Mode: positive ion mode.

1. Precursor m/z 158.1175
strong (>30%): 86.060 [C4H8NO+ (loss of C4H8O)] 87.068 98.096 [C6H12N+ (loss of C2H4O2)] 140.107 [C8H14NO+ (loss of H2O)] 158.118 [precursor]
medium (5-30%): 70.065 [C4H8N+ (loss of C4H8O2)] 71.049 [C4H7O+ (loss of C4H9NO)] 72.081 [C4H10N+ (loss of C4H6O2)] 88.076 [C4H10NO+ (loss of C4H6O)] 96.081 [C6H10N+ (loss of C2H6O2)] 112.076 [C6H10NO+ (loss of C2H6O)] 122.096 [C8H12N+ (loss of 2 H2O)]
weak (<5%): 97.065 99.100 112.112
Result: Composition C8H16NO2+; not identified further. Observed at 0.6 min.

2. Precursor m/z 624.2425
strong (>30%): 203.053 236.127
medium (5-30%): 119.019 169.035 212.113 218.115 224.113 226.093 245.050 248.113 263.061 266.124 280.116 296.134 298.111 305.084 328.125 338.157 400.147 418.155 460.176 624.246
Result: No annotation. Observed at 0.4 min.

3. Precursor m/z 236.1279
strong (>30%): 190.123 [C12H16NO+ (loss of CH2O2)]
medium (5-30%): 119.073 [C8H9N+•] 172.112 [C12H14N+ (loss of CH2O2 + H2O)] 191.126 236.128 [precursor]
weak (<5%): 87.068 91.054 120.081 151.123
Result: C13H18NO3+; most likely C13H17NO3 as [M+H]+. No structure assigned. Likely class: Carboxylic acids and derivatives. Observed at 0.7 min.
Structure candidates for C13H17NO3 [M+H]+, most likely first: CC(=O)C(C)NC(Cc1ccccc1)C(=O)O (in silico) (0.19); something else (0.81)

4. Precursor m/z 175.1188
strong (>30%): 60.056 70.065 [C4H8N+] 116.071 [C5H10NO2+ (*CCCC(N)C(=O)O)] 175.119 [precursor]
medium (5-30%): 72.081 [C4H10N+] 101.071 112.087 [C5H10N3+ (loss of CH5NO2)] 130.097 [C5H12N3O+ (loss of CH3NO)] 157.108 [C6H13N4O+ (loss of H2O)] 158.092 [C6H12N3O2+ (loss of NH3)]
weak (<5%): 61.040 115.039 115.087 [C5H11N2O+ (loss of CH4N2O)]
Result: Arginine, C6H14N4O2, [M+H]+, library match (level 2). SMILES N=C(N)NCCCC(N)C(=O)O No standard was run, so an isomer is possible. Compound class: Organic acids and derivatives / Carboxylic acids and derivatives. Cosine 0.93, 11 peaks. Observed at 0.3 min.

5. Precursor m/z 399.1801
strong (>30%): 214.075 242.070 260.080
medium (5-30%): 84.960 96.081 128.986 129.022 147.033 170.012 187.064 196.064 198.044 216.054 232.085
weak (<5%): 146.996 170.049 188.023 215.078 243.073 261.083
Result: Unassigned. Observed at 0.6 min.

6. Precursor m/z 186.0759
strong (>30%): 84.044 [C4H6NO+] 84.960 126.055 [C6H8NO2+ (loss of C2H4O2)]
medium (5-30%): 55.935 86.096 [C5H12N+ (loss of C3O4)] 90.948 98.060 [C5H8NO+ (loss of C3H4O3)] 102.970 105.935 113.964 123.945 124.039 [C6H6NO2+ (loss of C2H6O2)] 128.107 128.951 140.143 144.065 [C6H10NO3+ (loss of C2H2O)] 145.133 146.961 163.940 168.065 [C8H10NO3+ (loss of H2O)] 181.951 186.076 [precursor]
Result: Composition C8H12NO4+; not identified further. Observed at 0.1 min.
Structure candidates for C8H13NO5 [M+H-H2O]+, most likely first: CC(=O)NC1C2OCC(O2)C(O)C1O (0.17); something else (0.83)

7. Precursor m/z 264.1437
strong (>30%): 86.096 [C5H12N+] 175.028 193.038 200.128 [C10H18NO3+ (loss of CH2O2 + H2O)] 228.123 [C11H18NO4+ (loss of 2 H2O)] 246.133 [C11H20NO5+ (loss of H2O)]
medium (5-30%): 84.960 98.096 [C6H12N+] 131.058 132.077 132.102 [C6H14NO2+] 147.033 164.107 [C10H14NO+] 165.043 173.066 174.067 182.118 [C10H16NO2+ (loss of CH6O4)] 191.076 210.113 [C11H16NO3+ (loss of 3 H2O)] 217.092 218.139 [C10H20NO4+ (loss of CH2O2)] 264.145 [precursor]
Result: C11H22NO6+; most likely C11H21NO6 as [M+H]+. No structure assigned. Likely class: Carboxylic acids and derivatives. Observed at 0.4 min.
Structure candidates for C11H21NO6 [M+H]+, most likely first: CC(C)CC(NCC(=O)C(O)C(O)CO)C(=O)O (0.19); CC(C)CC(NCC1(O)OCC(O)C1O)C(=O)O (in silico) (0.06); something else (0.75)

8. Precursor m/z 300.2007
strong (>30%): 89.060 [C4H9O2+ (*CCOCCO)] 133.086 283.174 [C12H27O7+ (loss of NH3)]
medium (5-30%): 177.112 204.933 230.930 248.940 276.956
weak (<5%): 81.070 186.923 202.954 222.943 232.928 239.149 272.944 294.965
Result: C12H26O7, seen as [M+NH4]+; assigned to Hexaethylene glycol, OCCOCCOCCOCCOCCOCCO. Observed at 0.2 min.
Structure candidates for C12H26O7 [M+NH4]+, most likely first: Hexaethylene glycol, OCCOCCOCCOCCOCCOCCO (0.90); something else (0.10)

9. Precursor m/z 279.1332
strong (>30%): 116.070 [C5H10NO2+ (*N1CCCC1C(=O)O)] 136.076 [C8H10NO+ tyrosine immonium]
medium (5-30%): 70.065 [C4H8N+ pyrrolinium (proline/pyrrolidine immonium)] 119.049 [C8H7O+] 163.028 207.054 233.069 235.180 251.080 279.133 [precursor]
weak (<5%): 91.054 [C7H7+ benzyl/tropylium] 114.055 [C5H8NO2+ (*N1CCCC1C(=O)O)] 137.079 147.044 [C9H7O2+] 151.123 262.107 [C14H16NO4+ (loss of NH3)]
Result: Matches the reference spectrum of tyrosyl-proline. Formula C14H18N2O4, ion [M+H]+, structure NC(Cc1ccc(O)cc1)C(=O)N1CCCC1C(=O)O. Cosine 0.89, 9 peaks. Observed at 0.6 min.

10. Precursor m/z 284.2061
strong (>30%): 89.060 [C4H9O2+] 133.086 239.149 [C10H23O6+ (loss of C2H7N)]
medium (5-30%): 142.123 151.096 [C6H15O4+] 177.112 240.152
weak (<5%): 195.123 [C8H19O5+ (loss of C4H11NO)]
Result: Composition C12H30NO6+; not identified further. Likely class: Organooxygen compounds. Observed at 0.6 min.

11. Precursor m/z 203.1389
strong (>30%): 86.060 [C4H8NO+] 100.076 [C5H10NO+] 103.087 [C4H11N2O+] 203.139 [precursor]
medium (5-30%): 62.060 [C2H8NO+] 70.065 [C4H8N+] 72.081 [C4H10N+] 86.096 [C5H12N+] 101.060 [C5H9O2+] 102.091 [C5H12NO+] 114.091 [C6H12NO+ (loss of C3H7NO2)] 116.071 [C5H10NO2+ (loss of C4H9NO)] 126.091 [C7H12NO+ (loss of C2H7NO2)] 144.102 [C7H14NO2+ (loss of C2H5NO)] 171.113 [C8H15N2O2+ (loss of CH4O)] 186.061
weak (<5%): 60.045 [C2H6NO+] 73.065 84.081 130.086 [C6H12NO2+ (loss of C3H7NO)] 138.055 185.128 [C9H17N2O2+ (loss of H2O)]
Result: Composition C9H19N2O3+; not identified further. Observed at 0.3 min.

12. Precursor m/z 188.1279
strong (>30%): 72.081 [C4H10N+] 100.076 [C5H10NO+ (loss of C4H8O2)] 142.123 [C8H16NO+ (loss of CH2O2)]
medium (5-30%): 70.065 [C4H8N+] 124.112 [C8H14N+ (loss of CH2O2 + H2O)] 171.149 188.128 [precursor]
weak (<5%): 71.073 114.091 [C6H12NO+ (loss of C3H6O2)] 116.071 117.102 143.126
Result: C9H18NO3+; most likely C9H17NO3 as [M+H]+. No structure assigned. Observed at 0.3 min.
Structure candidates for C9H17NO3 [M+H]+, most likely first: CC(=O)C(C)NC(C(=O)O)C(C)C (in silico) (0.15); CCC(=O)CNC(C(=O)O)C(C)C (in silico) (0.05); something else (0.80)

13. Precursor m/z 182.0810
strong (>30%): 123.044 [C7H7O2+ (loss of C2H5NO)] 136.076 [C8H10NO+ (loss of CH2O2)] 165.055 [C9H9O3+ (loss of NH3)]
medium (5-30%): 83.060 91.054 [C7H7+ (loss of C2H5NO3)] 95.060 119.049 [C8H7O+ (loss of CH5NO2)] 147.044 [C9H7O2+ (loss of H2O + NH3)]
weak (<5%): 95.049 [C6H7O+ (loss of C3H5NO2)] 100.076 128.019 137.079 159.050 164.118 182.080 [precursor]
Result: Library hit: Tyrosine; C9H11NO3; [M+H]+; c1(CC(N)C(=O)O)ccc(O)cc1. A positional isomer or stereoisomer could give the same spectrum. Class: Carboxylic acids and derivatives. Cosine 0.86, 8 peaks. Observed at 0.3 min.

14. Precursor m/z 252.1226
strong (>30%): 135.068 [C8H9NO+•] 136.062 137.046 206.118 [C12H16NO2+ (loss of CH2O2)]
medium (5-30%): 88.076 [C4H10NO+] 89.060 [C4H9O2+] 103.039 [C4H7O3+] 119.049 [C8H7O+] 123.044 [C7H7O2+] 147.044 [C9H7O2+] 161.047 165.055 [C9H9O3+ (loss of C4H9NO)] 179.058 188.107 [C12H14NO+ (loss of CH2O2 + H2O)] 207.121 252.123 [precursor]
weak (<5%): 87.044 107.049 133.086
Result: C13H18NO4+; most likely C13H17NO4 as [M+H]+. No structure assigned. Likely class: Carboxylic acids and derivatives. Observed at 0.4 min.
Structure candidates for C13H17NO4 [M+H]+, most likely first: CC(=O)C(C)NC(Cc1ccc(O)cc1)C(=O)O (in silico) (0.17); CC(C)(C=O)NC(Cc1ccc(O)cc1)C(=O)O (in silico) (0.03); something else (0.80)

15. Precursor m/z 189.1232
strong (>30%): 86.096 [C5H12N+] 132.102 [C6H14NO2+ (loss of C2H3NO)] 143.118 [C7H15N2O+ (loss of CH2O2)]
medium (5-30%): 72.081 [C4H10N+] 75.056 [C2H7N2O+] 100.076 [C5H10NO+ (loss of C3H7NO2)] 126.091 [C7H12NO+ (loss of CH5NO2)] 142.123 144.102 [C7H14NO2+ (loss of CH3NO)]
weak (<5%): 69.070 98.060 171.149
Result: C8H17N2O3+; most likely C8H16N2O3 as [M+H]+. No structure assigned. Likely class: Carboxylic acids and derivatives. Observed at 0.6 min.
Structure candidates for C8H16N2O3 [M+H]+, most likely first: Gly-Ile, CCC(C)C(NC(=O)CN)C(=O)O (0.14); Gly-Leu, CC(C)CC(NC(=O)CN)C(=O)O (0.07); something else (0.79)

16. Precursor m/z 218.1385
strong (>30%): 88.076 [C4H10NO+] 131.070 [C6H11O3+ (loss of C4H9NO)]
medium (5-30%): 59.050 [C3H7O+] 60.045 [C2H6NO+] 70.065 [C4H8N+] 71.049 [C4H7O+] 72.081 [C4H10N+] 73.029 [C3H5O2+] 84.081 [C5H10N+] 86.060 [C4H8NO+] 86.096 [C5H12N+] 103.087 112.076 [C6H10NO+] 112.112 [C7H14N+] 113.060 [C6H9O2+] 130.086 [C6H12NO2+ (loss of C4H8O2)] 132.102 [C6H14NO2+ (loss of C4H6O2)] 140.107 [C8H14NO+ (loss of C2H6O3)] 158.118 [C8H16NO2+ (loss of C2H4O2)] 172.133 [C9H18NO2+ (loss of CH2O2)] 173.128 218.139 [precursor]
Result: Composition C10H20NO4+; not identified further. Observed at 0.6 min.

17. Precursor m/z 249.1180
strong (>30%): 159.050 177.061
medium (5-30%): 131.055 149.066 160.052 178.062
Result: Unassigned. Observed at 0.4 min.

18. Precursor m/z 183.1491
strong (>30%): 72.081 [C4H10N+] 112.076 [C6H10NO+ (loss of C4H9N)] 140.107 [C8H14NO+ (loss of C2H5N)] 165.102 183.149 [precursor]
medium (5-30%): 70.065 [C4H8N+] 84.081 [C5H10N+ (loss of C5H9NO)] 85.076 [C4H9N2+ (loss of C6H10O)] 95.060 [C5H7N2+ (loss of C5H12O)] 96.081 [C6H10N+ (loss of C4H9NO)] 97.076 [C5H9N2+ (loss of C5H10O)] 98.096 [C6H12N+ (loss of C4H7NO)] 111.092 [C6H11N2+ (loss of C4H8O)] 112.099 113.964 114.091 [C6H12NO+ (loss of C4H7N)] 122.096 [C8H12N+ (loss of C2H7NO)] 131.974 137.107 [C8H13N2+ (loss of C2H6O)] 139.087 [C7H11N2O+ (loss of C3H8)] 139.123 [C8H15N2+ (loss of C2H4O)]
weak (<5%): 141.110
Result: Composition C10H19N2O+; not identified further. Observed at 0.5 min.

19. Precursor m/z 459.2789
strong (>30%): 89.060 [C4H9O2+ (*CCOCCO)] 133.086
medium (5-30%): 73.029 [C3H5O2+] 87.044 [C4H7O2+]
weak (<5%): 76.991 141.047 142.828 177.113 186.211 194.932 222.761 284.721 289.834
Result: C20H42O11, seen as [M+H]+; assigned to decaethylene glycol, OCCOCCOCCOCCOCCOCCOCCOCCOCCOCCO. Likely class: Organooxygen compounds. Observed at 0.2 min.
Structure candidates for C20H42O11 [M+H]+, most likely first: decaethylene glycol, OCCOCCOCCOCCOCCOCCOCCOCCOCCOCCO (0.90); something else (0.10)

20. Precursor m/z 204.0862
strong (>30%): 126.055 [C6H8NO2+ (loss of C2H6O3)] 138.055 [C7H8NO2+ (loss of CH6O3)]
medium (5-30%): 70.065 [C4H8N+] 84.045 [C4H6NO+] 96.044 [C5H6NO+] 98.060 [C5H8NO+] 116.071 [C5H10NO2+ (loss of C3H4O3)] 144.066 [C6H10NO3+ (loss of C2H4O2)] 168.066 [C8H10NO3+ (loss of 2 H2O)] 186.076 [C8H12NO4+ (loss of H2O)] 204.087 [precursor]
weak (<5%): 84.081 [C5H10N+] 97.028 [C5H5O2+] 109.029 139.058
Result: Composition C8H14NO5+; not identified further. Likely class: Organooxygen compounds. Observed at 0.2 min.

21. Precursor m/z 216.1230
strong (>30%): 72.081 [C4H10N+] 86.060 [C4H8NO+] 88.076 [C4H10NO+] 116.071 [C5H10NO2+] 128.071 [C6H10NO2+ (loss of C4H8O2)] 170.154 180.102 [C10H14NO2+ (loss of 2 H2O)] 198.112 [C10H16NO3+ (loss of H2O)] 216.123 [precursor]
medium (5-30%): 70.065 [C4H8N+] 87.068 110.060 [C6H8NO+] 111.044 [C6H7O2+] 127.063 129.054 [C6H9O3+ (loss of C4H9NO)] 136.112 [C9H14N+ (loss of CH4O4)] 138.091 [C8H12NO+ (loss of C2H6O3)] 152.071 [C8H10NO2+ (loss of C2H8O2)] 152.107 [C9H14NO+ (loss of CH2O2 + H2O)] 156.102 [C8H14NO2+ (loss of C2H4O2)] 162.091 [C10H12NO+ (loss of 3 H2O)] 198.076
Result: C10H18NO4+; most likely C10H17NO4 as [M+H]+. No structure assigned. Observed at 0.6 min.

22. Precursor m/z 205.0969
strong (>30%): 146.060 [C9H8NO+ (loss of C2H5NO)] 188.070 [C11H10NO2+ (loss of NH3)]
medium (5-30%): 118.065 [C8H8N+ (loss of C3H5NO2)] 132.081 [C9H10N+ (loss of C2H3NO2)] 144.081 [C10H10N+ (loss of CH3NO2)] 159.092 [C10H11N2+ (loss of CH2O2)] 189.074
weak (<5%): 147.063 170.060 [C11H8NO+ (loss of H2O + NH3)]
Result: [M+H]+ of Tryptophan (C11H12N2O2); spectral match. NC(Cc1c[nH]c2ccccc12)C(=O)O The spectrum does not separate it from O=C(O)CNCc1c[nH]c2ccccc12. Belongs to Indoles and derivatives. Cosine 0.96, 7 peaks. Observed at 0.7 min.

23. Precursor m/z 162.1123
strong (>30%): 162.112 [precursor]
medium (5-30%): 60.081 [C3H10N+] 85.028 [C4H5O2+ (loss of C3H11NO)] 102.091 [C5H12NO+ (loss of C2H4O2)] 103.039 [C4H7O3+ (loss of C3H9N)]
Result: Composition C7H16NO3+; not identified further. Observed at 0.3 min.

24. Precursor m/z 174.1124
strong (>30%): 86.060 [C4H8NO+ (loss of C4H8O2)] 86.096 [C5H12N+ (loss of C3H4O3)] 88.076 [C4H10NO+ (loss of C4H6O2)] 112.076 [C6H10NO+ (loss of C2H6O2)] 128.107 [C7H14NO+ (loss of CH2O2)] 144.102 [C7H14NO2+ (loss of CH2O)] 174.112 [precursor]
medium (5-30%): 56.965 58.066 [C3H8N+] 70.065 [C4H8N+] 71.049 [C4H7O+] 72.045 [C3H6NO+] 72.081 [C4H10N+] 84.081 [C5H10N+ (loss of C3H6O3)] 84.960 98.096 [C6H12N+ (loss of C2H4O3)] 101.071 114.091 [C6H12NO+ (loss of C2H4O2)] 126.091 [C7H12NO+ (loss of CH4O2)] 131.118 156.102 [C8H14NO2+ (loss of H2O)] 156.138
Result: Composition C8H16NO3+; not identified further. Observed at 0.5 min.

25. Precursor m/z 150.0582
strong (>30%): 56.050 [C3H6N+ (loss of C2H6O2S)] 61.011 [C2H5S+ (loss of C3H7NO2)] 104.053 [C4H10NS+ (loss of CH2O2)] 128.019 133.032 [C5H9O2S+ (loss of NH3)]
medium (5-30%): 74.060 [C3H8NO+ (loss of C2H4OS)] 82.014 86.993 87.026 [C4H7S+ (loss of CH5NO2)] 100.024 102.055 [C4H8NO2+ (loss of CH4S)] 105.003 110.009 131.055 150.058 [precursor]
weak (<5%): 68.982 74.024 [C2H4NO2+ (loss of C3H8S)] 84.044 [C4H6NO+ (loss of CH6OS)] 85.028 [C4H5O2+ (loss of CH7NS)] 118.035 146.030
Result: Level 2: Methionine | C5H11NO2S | [M+H]+ | CSCCC(N)C(=O)O. (Organic acids and derivatives / Carboxylic acids and derivatives). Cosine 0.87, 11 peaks. Observed at 0.3 min.

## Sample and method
Source: Homo sapiens
MS platform: Q Exactive
Study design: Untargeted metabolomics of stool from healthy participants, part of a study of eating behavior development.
Material: stool
Extract: ethanol-water (9:1)
Method: C18 RP-UHPLC, Q Exactive, positive mode
Clinical group: healthy
Study: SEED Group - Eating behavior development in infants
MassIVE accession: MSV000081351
